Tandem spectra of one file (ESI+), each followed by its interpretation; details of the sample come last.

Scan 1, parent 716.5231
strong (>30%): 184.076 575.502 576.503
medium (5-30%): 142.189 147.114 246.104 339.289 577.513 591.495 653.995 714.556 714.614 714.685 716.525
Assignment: Composition C39H75NO8P+; not identified further. Likely class: Glycerophospholipids. RT = 13.8 min.
Peaks: 716.525: C39H75NO8P+ precursor | 591.495: C37H67O5+ (C2H8NO3P lost) | 575.502: C37H67O4+ (C2H8NO4P lost) | 339.289: C21H39O3+ | 184.076: C12H10NO+

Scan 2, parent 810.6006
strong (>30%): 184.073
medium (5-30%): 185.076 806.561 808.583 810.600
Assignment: C46H85NO8P+; most likely C46H84NO8P as [M+H]+. No structure assigned. Likely class: Glycerophospholipids. RT = 14.3 min.
Peaks: 810.600: C46H85NO8P+ precursor | 184.073: C5H15NO4P+

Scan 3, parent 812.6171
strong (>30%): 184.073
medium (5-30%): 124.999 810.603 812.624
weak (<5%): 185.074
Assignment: phosphatidylcholine; PC 38:3; C46H86NO8P; [M+H]+. RT = 14.0 min.
Peaks: 184.073: C5H15NO4P+ | 124.999: C2H6O4P+

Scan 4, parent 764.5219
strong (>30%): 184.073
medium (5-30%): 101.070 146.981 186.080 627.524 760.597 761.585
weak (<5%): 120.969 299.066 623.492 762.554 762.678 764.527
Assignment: Best ion formula, uncertain: C43H75NO8P+. RT = 14.3 min.
Peaks: 764.527: C43H75NO8P+ precursor | 299.066: C13H16O6P+ | 184.073: C5H15NO4P+ | 120.969: C2H2O4P+

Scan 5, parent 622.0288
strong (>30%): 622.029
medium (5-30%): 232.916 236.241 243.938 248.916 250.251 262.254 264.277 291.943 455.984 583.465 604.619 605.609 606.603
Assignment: No confident match or formula. RT = 13.7 min

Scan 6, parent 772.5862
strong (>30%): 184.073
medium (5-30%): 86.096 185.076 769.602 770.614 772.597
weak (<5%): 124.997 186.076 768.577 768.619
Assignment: C43H83NO8P+; most likely C43H82NO8P as [M+H]+. No structure assigned. Likely class: Glycerophospholipids. RT = 14.3 min.
Peaks: 184.073: C5H15NO4P+ | 86.096: C5H12N+

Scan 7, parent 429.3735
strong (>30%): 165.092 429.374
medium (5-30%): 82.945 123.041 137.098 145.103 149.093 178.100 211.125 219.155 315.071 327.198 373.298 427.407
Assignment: No confident match or formula. RT = 13.8 min

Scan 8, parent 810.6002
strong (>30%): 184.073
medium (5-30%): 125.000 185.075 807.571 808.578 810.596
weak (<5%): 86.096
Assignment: C46H85NO8P+; most likely C46H84NO8P as [M+H]+. No structure assigned. Likely class: Glycerophospholipids. RT = 14.3 min.
Peaks: 810.596: C46H85NO8P+ precursor | 184.073: C5H15NO4P+ | 125.000: C2H6O4P+ | 86.096: C5H12N+

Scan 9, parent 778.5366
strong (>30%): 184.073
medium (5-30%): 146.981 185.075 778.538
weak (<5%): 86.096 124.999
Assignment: Composition C42H78NNaO8P+; not identified further. Likely class: Glycerophospholipids. Another ion of the same compound would help confirm this. RT = 13.7 min.
Peaks: 778.538: C42H78NNaO8P+ precursor | 146.981: C2H5NaO4P+ | 86.096: C5H12N+

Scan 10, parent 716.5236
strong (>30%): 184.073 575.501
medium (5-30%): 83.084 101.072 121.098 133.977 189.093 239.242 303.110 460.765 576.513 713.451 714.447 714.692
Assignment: Composition C39H75NO8P+; not identified further. Likely class: Glycerophospholipids. RT = 13.9 min.
Peaks: 575.501: C37H67O4+ (C2H8NO4P lost) | 184.073: C5H15NO4P+

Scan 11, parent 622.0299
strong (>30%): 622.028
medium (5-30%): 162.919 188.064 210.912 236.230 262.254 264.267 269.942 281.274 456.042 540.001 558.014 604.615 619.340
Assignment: Not annotated. RT = 13.7 min

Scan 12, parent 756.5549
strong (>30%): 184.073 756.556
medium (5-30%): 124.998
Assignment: C42H79NO8P+; most likely C42H78NO8P as [M+H]+. No structure assigned. Likely class: Glycerophospholipids. RT = 13.7 min.
Peaks: 756.556: C42H79NO8P+ precursor | 184.073: C5H15NO4P+

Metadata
Source: Homo sapiens
MS platform: maXis 4G
Preparation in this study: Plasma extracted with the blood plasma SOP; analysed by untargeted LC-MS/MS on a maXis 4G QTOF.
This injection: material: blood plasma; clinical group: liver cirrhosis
Study: Nobel twin study blood plasma
Keywords: blood, serum, twins, NAFLD, Cirrhosis
MassIVE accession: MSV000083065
